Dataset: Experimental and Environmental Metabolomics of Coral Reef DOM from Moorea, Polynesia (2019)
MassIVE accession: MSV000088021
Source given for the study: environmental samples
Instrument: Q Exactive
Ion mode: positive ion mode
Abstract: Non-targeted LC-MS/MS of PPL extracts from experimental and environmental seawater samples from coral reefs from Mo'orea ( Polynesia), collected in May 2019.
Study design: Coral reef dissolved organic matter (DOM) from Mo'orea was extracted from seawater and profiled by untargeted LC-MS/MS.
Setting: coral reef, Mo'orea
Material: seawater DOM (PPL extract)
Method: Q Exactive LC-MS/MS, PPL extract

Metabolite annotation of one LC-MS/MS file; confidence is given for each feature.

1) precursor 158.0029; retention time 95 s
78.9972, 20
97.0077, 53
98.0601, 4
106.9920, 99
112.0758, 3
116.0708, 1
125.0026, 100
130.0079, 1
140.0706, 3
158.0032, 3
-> No annotation.

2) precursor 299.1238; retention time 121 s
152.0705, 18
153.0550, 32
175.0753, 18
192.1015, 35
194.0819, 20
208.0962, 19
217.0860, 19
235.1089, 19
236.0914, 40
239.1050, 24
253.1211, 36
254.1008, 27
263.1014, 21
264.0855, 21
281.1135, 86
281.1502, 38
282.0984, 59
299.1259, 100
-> Composition C13H19N2O6+; not identified further.
Peak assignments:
  152.0705: C8H10NO2+
  153.0550: C8H9O3+
  175.0753: C11H11O2+
  192.1015: C11H14NO2+
  194.0819: C10H12NO3+
  208.0962: C11H14NO3+
  235.1089: C12H15N2O3+
  236.0914: C12H14NO4+
  281.1135: C13H17N2O5+
  282.0984: C13H16NO6+
  299.1259: C13H19N2O6+ (precursor)

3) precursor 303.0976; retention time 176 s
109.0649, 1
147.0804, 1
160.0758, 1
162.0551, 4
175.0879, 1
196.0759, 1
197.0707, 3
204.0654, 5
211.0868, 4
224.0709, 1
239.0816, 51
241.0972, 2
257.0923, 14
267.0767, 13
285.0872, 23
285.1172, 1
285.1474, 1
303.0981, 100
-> Composition C15H15N2O5+; not identified further.
Peak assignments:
  162.0551: C9H8NO2+
  197.0707: C12H9N2O+
  204.0654: C11H10NO3+
  211.0868: C13H11N2O+
  239.0816: C14H11N2O2+
  257.0923: C14H13N2O3+
  267.0767: C15H11N2O3+
  285.0872: C15H13N2O4+
  303.0981: C15H15N2O5+ (precursor)

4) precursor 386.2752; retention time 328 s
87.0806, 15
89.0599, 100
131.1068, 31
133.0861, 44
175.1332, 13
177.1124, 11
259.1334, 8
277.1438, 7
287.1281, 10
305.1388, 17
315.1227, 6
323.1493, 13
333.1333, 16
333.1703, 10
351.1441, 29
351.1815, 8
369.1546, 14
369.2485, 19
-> C17H40NO8+; most likely C17H36O8 as [M+NH4]+. No structure assigned. Class: Organooxygen compounds.
Ranked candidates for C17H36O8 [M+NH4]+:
  CCCOCCOCCOCCOCCOCCOCCOCCO: 0.27
  CC(C)OCCOCCOCCOCCOCCOCCOCCO: 0.07
  other: 0.66
Peak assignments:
  87.0806: C5H11O+
  89.0599: C4H9O2+
  131.1068: C7H15O2+
  133.0861: C6H13O3+
  175.1332: C9H19O3+
  177.1124: C8H17O4+
  369.2485: C17H37O8+

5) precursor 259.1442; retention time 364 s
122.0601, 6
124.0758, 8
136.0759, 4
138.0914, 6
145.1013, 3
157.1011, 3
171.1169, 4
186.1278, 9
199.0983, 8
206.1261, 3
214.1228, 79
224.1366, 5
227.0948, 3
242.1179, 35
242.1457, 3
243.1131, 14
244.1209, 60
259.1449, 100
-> C15H19N2O2+; most likely C15H18N2O2 as [M+H]+. No structure assigned.
Peak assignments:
  122.0601: C7H8NO+
  124.0758: C7H10NO+
  136.0759: C8H10NO+
  138.0914: C8H12NO+
  171.1169: C13H15+
  186.1278: C13H16N+
  214.1228: C14H16NO+
  242.1179: C15H16NO2+
  243.1131: C14H15N2O2+
  244.1209: C14H16N2O2+•
  259.1449: C15H19N2O2+ (precursor)

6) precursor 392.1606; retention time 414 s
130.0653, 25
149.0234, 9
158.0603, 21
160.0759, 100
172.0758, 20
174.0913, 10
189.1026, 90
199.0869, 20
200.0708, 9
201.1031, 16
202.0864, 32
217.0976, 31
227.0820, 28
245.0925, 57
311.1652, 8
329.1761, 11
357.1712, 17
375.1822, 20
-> C22H22N3O4+; most likely C22H21N3O4 as [M+H]+. No structure assigned.
Ranked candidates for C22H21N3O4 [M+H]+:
  N#CCCOc1ccc(C2OC(c3c[nH]c4ccccc34)C(=O)NC2CO)cc1: 0.22
  other: 0.78
Peak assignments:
  130.0653: C9H8N+
  149.0234: C8H5O3+
  158.0603: C10H8NO+
  160.0759: C10H10NO+
  172.0758: C11H10NO+
  174.0913: C11H12NO+
  189.1026: C11H13N2O+
  199.0869: C12H11N2O+
  200.0708: C12H10NO2+
  201.1031: C12H13N2O+
  202.0864: C12H12NO2+
  217.0976: C12H13N2O2+
  227.0820: C13H11N2O2+
  245.0925: C13H13N2O3+

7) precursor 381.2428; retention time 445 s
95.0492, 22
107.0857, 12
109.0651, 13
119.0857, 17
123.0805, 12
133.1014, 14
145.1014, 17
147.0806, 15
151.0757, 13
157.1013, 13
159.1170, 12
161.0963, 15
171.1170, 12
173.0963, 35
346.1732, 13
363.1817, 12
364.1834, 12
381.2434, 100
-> Composition C25H33O3+; not identified further.
Peak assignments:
  95.0492: C6H7O+
  107.0857: C8H11+
  109.0651: C7H9O+
  119.0857: C9H11+
  123.0805: C8H11O+
  133.1014: C10H13+
  145.1014: C11H13+
  147.0806: C10H11O+
  151.0757: C9H11O2+
  157.1013: C12H13+
  159.1170: C12H15+
  161.0963: C11H13O+
  171.1170: C13H15+
  173.0963: C12H13O+
  381.2434: C25H33O3+ (precursor)

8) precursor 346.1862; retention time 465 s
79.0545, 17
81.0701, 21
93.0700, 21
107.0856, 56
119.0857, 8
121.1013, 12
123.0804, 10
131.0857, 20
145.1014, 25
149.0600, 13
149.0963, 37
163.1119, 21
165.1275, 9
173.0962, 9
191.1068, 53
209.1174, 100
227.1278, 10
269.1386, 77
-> C16H28NO7+; most likely C16H24O7 as [M+NH4]+. No structure assigned.
Peak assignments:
  79.0545: C6H7+
  81.0701: C6H9+
  93.0700: C7H9+
  107.0856: C8H11+
  119.0857: C9H11+
  121.1013: C9H13+
  123.0804: C8H11O+
  131.0857: C10H11+
  145.1014: C11H13+
  149.0600: C9H9O2+
  149.0963: C10H13O+
  163.1119: C11H15O+
  165.1275: C11H17O+
  173.0962: C12H13O+
  209.1174: C12H17O3+
  227.1278: C12H19O4+
  269.1386: C14H21O5+

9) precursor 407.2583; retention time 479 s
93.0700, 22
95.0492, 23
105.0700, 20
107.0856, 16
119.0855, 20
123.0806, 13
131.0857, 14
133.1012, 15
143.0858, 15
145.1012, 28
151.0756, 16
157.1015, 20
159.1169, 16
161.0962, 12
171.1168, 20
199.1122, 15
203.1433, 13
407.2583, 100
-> Tentative composition C27H35O3+.
Peak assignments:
  93.0700: C7H9+
  95.0492: C6H7O+
  105.0700: C8H9+
  107.0856: C8H11+
  119.0855: C9H11+
  123.0806: C8H11O+
  131.0857: C10H11+
  133.1012: C10H13+
  143.0858: C11H11+
  145.1012: C11H13+
  151.0756: C9H11O2+
  157.1015: C12H13+
  159.1169: C12H15+
  161.0962: C11H13O+
  171.1168: C13H15+
  199.1122: C14H15O+
  203.1433: C14H19O+
  407.2583: C27H35O3+ (precursor)

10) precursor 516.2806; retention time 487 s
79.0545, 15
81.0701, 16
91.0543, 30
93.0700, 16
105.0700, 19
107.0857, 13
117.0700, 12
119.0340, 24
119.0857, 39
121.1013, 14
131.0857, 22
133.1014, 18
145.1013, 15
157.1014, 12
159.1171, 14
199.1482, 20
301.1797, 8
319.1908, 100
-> C25H42NO10+; most likely C25H38O10 as [M+NH4]+. No structure assigned.
Peak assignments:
  79.0545: C6H7+
  81.0701: C6H9+
  91.0543: C7H7+
  93.0700: C7H9+
  105.0700: C8H9+
  107.0857: C8H11+
  117.0700: C9H9+
  119.0340: C4H7O4+
  119.0857: C9H11+
  121.1013: C9H13+
  131.0857: C10H11+
  133.1014: C10H13+
  145.1013: C11H13+
  157.1014: C12H13+
  159.1171: C12H15+
  199.1482: C15H19+
  319.1908: C19H27O4+

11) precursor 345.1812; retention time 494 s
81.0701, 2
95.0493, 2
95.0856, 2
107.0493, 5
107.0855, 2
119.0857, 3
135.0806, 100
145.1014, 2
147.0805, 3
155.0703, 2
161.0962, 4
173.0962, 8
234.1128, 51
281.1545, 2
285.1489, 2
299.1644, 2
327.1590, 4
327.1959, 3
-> Composition C19H25N2O4+; not identified further.
Peak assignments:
  107.0493: C7H7O+
  135.0806: C9H11O+
  161.0962: C11H13O+
  173.0962: C12H13O+
  234.1128: C13H16NO3+

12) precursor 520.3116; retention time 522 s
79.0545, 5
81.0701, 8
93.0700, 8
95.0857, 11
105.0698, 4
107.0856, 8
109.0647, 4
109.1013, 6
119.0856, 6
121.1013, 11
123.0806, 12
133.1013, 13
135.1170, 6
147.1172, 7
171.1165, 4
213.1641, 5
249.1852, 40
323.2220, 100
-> C25H46NO10+; most likely C25H42O10 as [M+NH4]+. No structure assigned.
Peak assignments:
  79.0545: C6H7+
  81.0701: C6H9+
  93.0700: C7H9+
  95.0857: C7H11+
  105.0698: C8H9+
  107.0856: C8H11+
  109.1013: C8H13+
  119.0856: C9H11+
  121.1013: C9H13+
  123.0806: C8H11O+
  133.1013: C10H13+
  135.1170: C10H15+
  147.1172: C11H15+
  171.1165: C13H15+
  213.1641: C16H21+
  249.1852: C16H25O2+
  323.2220: C19H31O4+

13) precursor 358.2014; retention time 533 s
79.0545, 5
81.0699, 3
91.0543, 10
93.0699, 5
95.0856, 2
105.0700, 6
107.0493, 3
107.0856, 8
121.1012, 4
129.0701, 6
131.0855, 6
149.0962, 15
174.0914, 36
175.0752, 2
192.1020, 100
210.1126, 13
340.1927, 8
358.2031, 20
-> Composition C21H28NO4+; not identified further.
Peak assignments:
  79.0545: C6H7+
  91.0543: C7H7+
  93.0699: C7H9+
  105.0700: C8H9+
  107.0856: C8H11+
  121.1012: C9H13+
  129.0701: C10H9+
  131.0855: C10H11+
  149.0962: C10H13O+
  174.0914: C11H12NO+
  192.1020: C11H14NO2+
  210.1126: C11H16NO3+
  358.2031: C21H28NO4+ (precursor)

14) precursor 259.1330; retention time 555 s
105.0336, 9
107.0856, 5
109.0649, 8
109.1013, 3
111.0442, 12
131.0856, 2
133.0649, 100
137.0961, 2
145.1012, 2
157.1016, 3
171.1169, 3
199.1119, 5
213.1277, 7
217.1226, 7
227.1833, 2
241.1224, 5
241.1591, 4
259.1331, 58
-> Composition C16H19O3+; not identified further.
Peak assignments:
  105.0336: C7H5O+
  107.0856: C8H11+
  109.0649: C7H9O+
  111.0442: C6H7O2+
  133.0649: C9H9O+
  199.1119: C14H15O+
  213.1277: C15H17O+
  217.1226: C14H17O2+
  241.1224: C16H17O2+
  259.1331: C16H19O3+ (precursor)

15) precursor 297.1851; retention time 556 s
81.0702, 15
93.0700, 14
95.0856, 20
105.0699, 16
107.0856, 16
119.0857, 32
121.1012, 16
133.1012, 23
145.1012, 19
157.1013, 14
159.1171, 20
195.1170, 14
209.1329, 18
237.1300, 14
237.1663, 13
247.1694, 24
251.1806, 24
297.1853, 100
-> Composition C20H25O2+; not identified further.
Peak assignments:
  81.0702: C6H9+
  93.0700: C7H9+
  95.0856: C7H11+
  105.0699: C8H9+
  107.0856: C8H11+
  119.0857: C9H11+
  121.1012: C9H13+
  133.1012: C10H13+
  145.1012: C11H13+
  157.1013: C12H13+
  159.1171: C12H15+
  195.1170: C15H15+
  209.1329: C16H17+
  247.1694: C16H23O2+
  251.1806: C19H23+
  297.1853: C20H25O2+ (precursor)

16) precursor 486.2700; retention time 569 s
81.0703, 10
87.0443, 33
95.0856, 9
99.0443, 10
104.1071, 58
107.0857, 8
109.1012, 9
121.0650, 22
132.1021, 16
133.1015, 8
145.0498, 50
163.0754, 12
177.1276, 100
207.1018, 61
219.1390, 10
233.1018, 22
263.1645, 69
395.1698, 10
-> Composition C24H40NO9+; not identified further. Class: Benzene and substituted derivatives.
Peak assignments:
  81.0703: C6H9+
  87.0443: C4H7O2+
  95.0856: C7H11+
  99.0443: C5H7O2+
  107.0857: C8H11+
  109.1012: C8H13+
  121.0650: C8H9O+
  133.1015: C10H13+
  145.0498: C6H9O4+
  163.0754: C10H11O2+
  177.1276: C12H17O+
  207.1018: C12H15O3+
  219.1390: C14H19O2+
  233.1018: C10H17O6+
  263.1645: C16H23O3+

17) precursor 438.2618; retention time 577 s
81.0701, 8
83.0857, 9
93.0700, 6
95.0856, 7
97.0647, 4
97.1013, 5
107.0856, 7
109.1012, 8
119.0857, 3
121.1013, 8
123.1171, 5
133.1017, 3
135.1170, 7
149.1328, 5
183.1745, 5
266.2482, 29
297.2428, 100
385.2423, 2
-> Level 3: LPE 15:1 | C20H40NO7P | [M+H]+.
Peak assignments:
  81.0701: C6H9+
  83.0857: C6H11+
  93.0700: C7H9+
  95.0856: C7H11+
  97.0647: C6H9O+
  97.1013: C7H13+
  107.0856: C8H11+
  109.1012: C8H13+
  121.1013: C9H13+
  123.1171: C9H15+
  135.1170: C10H15+
  149.1328: C11H17+
  183.1745: C12H23O+
  266.2482: C17H32NO+
  297.2428: C18H33O3+

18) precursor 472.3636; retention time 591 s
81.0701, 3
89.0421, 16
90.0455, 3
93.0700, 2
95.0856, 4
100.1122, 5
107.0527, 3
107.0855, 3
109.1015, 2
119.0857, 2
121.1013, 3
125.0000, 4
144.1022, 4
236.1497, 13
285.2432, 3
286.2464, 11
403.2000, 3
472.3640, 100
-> [M+H]+ of LDGTS 16:1, C26H49NO6 (rule-based lipid annotation).
Peak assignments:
  81.0701: C6H9+
  93.0700: C7H9+
  95.0856: C7H11+
  100.1122: C6H14N+
  107.0855: C8H11+
  109.1015: C8H13+
  119.0857: C9H11+
  121.1013: C9H13+
  144.1022: C7H14NO2+
  236.1497: C10H22NO5+
  285.2432: C17H33O3+
  472.3640: C26H50NO6+ (precursor)

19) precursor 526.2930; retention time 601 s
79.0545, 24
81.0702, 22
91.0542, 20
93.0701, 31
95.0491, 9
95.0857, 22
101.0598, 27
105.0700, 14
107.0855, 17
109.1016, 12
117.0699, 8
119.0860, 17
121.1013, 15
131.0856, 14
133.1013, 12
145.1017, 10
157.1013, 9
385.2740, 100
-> [M+H]+ of LPE 22:6, C27H44NO7P (rule-based lipid annotation). The chain is known only by its carbons and double bonds.
Peak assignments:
  79.0545: C6H7+
  81.0702: C6H9+
  91.0542: C7H7+
  93.0701: C7H9+
  95.0491: C6H7O+
  95.0857: C7H11+
  101.0598: C5H9O2+
  105.0700: C8H9+
  107.0855: C8H11+
  109.1016: C8H13+
  117.0699: C9H9+
  119.0860: C9H11+
  121.1013: C9H13+
  131.0856: C10H11+
  133.1013: C10H13+
  145.1017: C11H13+
  157.1013: C12H13+
  385.2740: C25H37O3+

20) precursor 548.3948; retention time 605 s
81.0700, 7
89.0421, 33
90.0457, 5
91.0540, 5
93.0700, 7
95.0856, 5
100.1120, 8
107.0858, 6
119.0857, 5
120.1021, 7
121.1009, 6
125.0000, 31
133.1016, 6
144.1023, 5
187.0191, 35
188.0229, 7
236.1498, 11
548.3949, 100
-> Fragments are those of a lyso-DGTS or lyso-DGTA betaine lipid. Mass fits LDGTS 22:5, C32H53NO6, as [M+H]+. Double-bond position and branching are not determined.
Peak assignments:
  81.0700: C6H9+
  91.0540: C7H7+
  93.0700: C7H9+
  95.0856: C7H11+
  100.1120: C6H14N+
  107.0858: C8H11+
  119.0857: C9H11+
  120.1021: C5H14NO2+
  121.1009: C9H13+
  133.1016: C10H13+
  144.1023: C7H14NO2+
  236.1498: C10H22NO5+
  548.3949: C32H54NO6+ (precursor)

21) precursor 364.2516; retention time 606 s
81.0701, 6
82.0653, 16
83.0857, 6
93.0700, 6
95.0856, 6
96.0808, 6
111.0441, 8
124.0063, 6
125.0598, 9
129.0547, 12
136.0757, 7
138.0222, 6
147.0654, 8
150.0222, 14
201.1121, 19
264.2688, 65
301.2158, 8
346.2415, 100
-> C18H38NO4S+; most likely C18H37NO4S as [M+H]+. No structure assigned.
Ranked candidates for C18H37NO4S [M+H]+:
  CCCCCCCCCCCCCC=CC(O)C(N)CS(=O)(=O)O (in silico): 0.20
  other: 0.80
Peak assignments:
  81.0701: C6H9+
  82.0653: C5H8N+
  83.0857: C6H11+
  93.0700: C7H9+
  95.0856: C7H11+
  96.0808: C6H10N+
  111.0441: C6H7O2+
  124.0063: C2H6NO3S+
  125.0598: C7H9O2+
  129.0547: C6H9O3+
  136.0757: C8H10NO+
  138.0222: C3H8NO3S+
  147.0654: C6H11O4+
  150.0222: C4H8NO3S+
  201.1121: C10H17O4+
  264.2688: C18H34N+
  346.2415: C18H36NO3S+

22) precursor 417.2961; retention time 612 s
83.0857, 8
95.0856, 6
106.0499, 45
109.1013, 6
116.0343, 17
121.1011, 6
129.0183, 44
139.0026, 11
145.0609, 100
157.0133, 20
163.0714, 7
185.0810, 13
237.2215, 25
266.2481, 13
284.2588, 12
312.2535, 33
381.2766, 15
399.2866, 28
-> C21H41N2O6+; most likely C21H40N2O6 as [M+H]+. No structure assigned. Class: Carboxylic acids and derivatives.
Ranked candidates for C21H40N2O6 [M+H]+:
  CCCCCCCCCCCCCC(O)CC(=O)NCC(=O)NC(CO)C(=O)O (in silico): 0.15
  CC(C)CCCCCCCCCCC(O)CC(=O)NCC(=O)NC(CO)C(=O)O (in silico): 0.06
  other: 0.79
Peak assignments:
  83.0857: C6H11+
  95.0856: C7H11+
  106.0499: C3H8NO3+
  109.1013: C8H13+
  116.0343: C4H6NO3+
  121.1011: C9H13+
  129.0183: C5H5O4+
  145.0609: C5H9N2O3+
  157.0133: C6H5O5+
  163.0714: C5H11N2O4+
  185.0810: C9H13O4+
  237.2215: C16H29O+
  266.2481: C17H32NO+
  284.2588: C17H34NO2+
  312.2535: C18H34NO3+
  399.2866: C21H39N2O5+

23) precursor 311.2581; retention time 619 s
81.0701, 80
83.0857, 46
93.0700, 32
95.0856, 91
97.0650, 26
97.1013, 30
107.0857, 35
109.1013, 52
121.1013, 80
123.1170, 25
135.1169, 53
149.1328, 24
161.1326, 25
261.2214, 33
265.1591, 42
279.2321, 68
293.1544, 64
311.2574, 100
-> Composition C19H35O3+; not identified further.
Peak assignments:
  81.0701: C6H9+
  83.0857: C6H11+
  93.0700: C7H9+
  95.0856: C7H11+
  97.0650: C6H9O+
  97.1013: C7H13+
  107.0857: C8H11+
  109.1013: C8H13+
  121.1013: C9H13+
  123.1170: C9H15+
  135.1169: C10H15+
  149.1328: C11H17+
  161.1326: C12H17+
  261.2214: C18H29O+
  279.2321: C18H31O2+
  311.2574: C19H35O3+ (precursor)

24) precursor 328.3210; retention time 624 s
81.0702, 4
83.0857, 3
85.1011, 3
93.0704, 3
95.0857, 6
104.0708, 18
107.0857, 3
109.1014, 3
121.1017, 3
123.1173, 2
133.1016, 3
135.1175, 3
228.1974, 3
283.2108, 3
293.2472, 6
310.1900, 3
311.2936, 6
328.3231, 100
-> Composition C20H42NO2+; not identified further.
Peak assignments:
  81.0702: C6H9+
  83.0857: C6H11+
  85.1011: C6H13+
  93.0704: C7H9+
  95.0857: C7H11+
  107.0857: C8H11+
  109.1014: C8H13+
  121.1017: C9H13+
  123.1173: C9H15+
  133.1016: C10H13+
  135.1175: C10H15+
  328.3231: C20H42NO2+ (precursor)

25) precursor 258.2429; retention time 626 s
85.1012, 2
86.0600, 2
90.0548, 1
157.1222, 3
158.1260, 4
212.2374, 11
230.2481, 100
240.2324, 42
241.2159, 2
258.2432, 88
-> C15H32NO2+; most likely C15H31NO2 as [M+H]+. No structure assigned.
Peak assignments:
  212.2374: C14H30N+
  230.2481: C14H32NO+
  240.2324: C15H30NO+
  258.2432: C15H32NO2+ (precursor)

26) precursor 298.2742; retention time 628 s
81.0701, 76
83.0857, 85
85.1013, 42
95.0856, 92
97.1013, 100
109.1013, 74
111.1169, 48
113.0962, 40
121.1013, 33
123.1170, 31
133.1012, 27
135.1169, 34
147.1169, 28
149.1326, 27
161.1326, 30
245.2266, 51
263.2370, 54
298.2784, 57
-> Unassigned.

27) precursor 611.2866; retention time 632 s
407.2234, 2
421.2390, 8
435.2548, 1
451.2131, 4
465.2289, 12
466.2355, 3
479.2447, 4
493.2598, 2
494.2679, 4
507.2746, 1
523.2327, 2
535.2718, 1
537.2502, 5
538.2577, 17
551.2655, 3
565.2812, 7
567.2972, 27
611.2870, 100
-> C35H39N4O6+; most likely C35H38N4O6 as [M+H]+. No structure assigned. Class: Tetrapyrroles and derivatives.
Ranked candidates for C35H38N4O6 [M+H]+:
  CCC1=C(C)C2=NC1=CC1=NC(=C(CC(=O)OC)C3=NC(=CC4=NC(=C2)C(CC)=C4C)C(C)C3CCC(=O)O)C(C(=O)O)=C1C (in silico): 0.06
  CCC1c2cc3[nH]c4c(c3C)C(=O)C(C(=O)O)c4c3nc(cc4[nH]c(cc(n2)C1C)c(C(C)=O)c4C)C(C)C3CCC(=O)OC: 0.06
  other: 0.88
Peak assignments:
  407.2234: C27H27N4+
  465.2289: C29H29N4O2+
  479.2447: C30H31N4O2+
  537.2502: C32H33N4O4+
  538.2577: C32H34N4O4+•
  551.2655: C33H35N4O4+
  565.2812: C34H37N4O4+
  567.2972: C34H39N4O4+
  611.2870: C35H39N4O6+ (precursor)

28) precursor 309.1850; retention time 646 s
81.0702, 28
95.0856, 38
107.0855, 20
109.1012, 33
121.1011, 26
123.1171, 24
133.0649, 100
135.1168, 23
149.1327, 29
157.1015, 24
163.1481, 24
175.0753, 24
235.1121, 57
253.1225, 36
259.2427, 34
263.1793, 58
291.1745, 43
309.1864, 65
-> Composition C21H25O2+; not identified further.
Peak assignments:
  81.0702: C6H9+
  95.0856: C7H11+
  107.0855: C8H11+
  109.1012: C8H13+
  121.1011: C9H13+
  123.1171: C9H15+
  133.0649: C9H9O+
  135.1168: C10H15+
  149.1327: C11H17+
  157.1015: C12H13+
  163.1481: C12H19+
  175.0753: C11H11O2+
  235.1121: C17H15O+
  253.1225: C17H17O2+
  263.1793: C20H23+
  291.1745: C21H23O+
  309.1864: C21H25O2+ (precursor)

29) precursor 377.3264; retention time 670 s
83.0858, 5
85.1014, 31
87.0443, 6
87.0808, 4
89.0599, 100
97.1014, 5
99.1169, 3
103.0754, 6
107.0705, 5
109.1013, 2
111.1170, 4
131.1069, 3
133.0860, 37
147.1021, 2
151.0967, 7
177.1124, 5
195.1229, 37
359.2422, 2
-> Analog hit: Laureth-5 | CCCCCCCCCCCCOCCOCCOCCOCCOCCO | [M+H]+ | delta -30.0106 | -CH2O. Formula C21H44O5, [M+H]+. The scaffold is a hypothesis.
Peak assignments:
  83.0858: C6H11+
  85.1014: C6H13+
  87.0443: C4H7O2+
  87.0808: C5H11O+
  97.1014: C7H13+
  99.1169: C7H15+
  103.0754: C5H11O2+
  111.1170: C8H15+
  147.1021: C7H15O3+
  151.0967: C6H15O4+
  195.1229: C8H19O5+

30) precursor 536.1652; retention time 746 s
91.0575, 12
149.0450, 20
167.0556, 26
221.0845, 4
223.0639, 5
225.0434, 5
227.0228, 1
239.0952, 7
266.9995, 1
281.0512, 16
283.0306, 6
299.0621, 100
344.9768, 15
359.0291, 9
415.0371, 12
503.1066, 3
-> No annotation.

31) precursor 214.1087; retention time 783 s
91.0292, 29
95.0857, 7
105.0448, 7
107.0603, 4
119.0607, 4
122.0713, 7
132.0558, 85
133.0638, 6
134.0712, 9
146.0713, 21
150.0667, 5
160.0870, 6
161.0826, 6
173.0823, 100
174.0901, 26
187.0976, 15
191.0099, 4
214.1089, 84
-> Composition C11H12N5+; not identified further.
Peak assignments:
  91.0292: C5H3N2+
  105.0448: C6H5N2+
  122.0713: C6H8N3+
  132.0558: C7H6N3+
  134.0712: C7H8N3+
  146.0713: C8H8N3+
  160.0870: C9H10N3+
  161.0826: C8H9N4+
  173.0823: C9H9N4+
  174.0901: C9H10N4+•
  187.0976: C10H11N4+
  214.1089: C11H12N5+ (precursor)
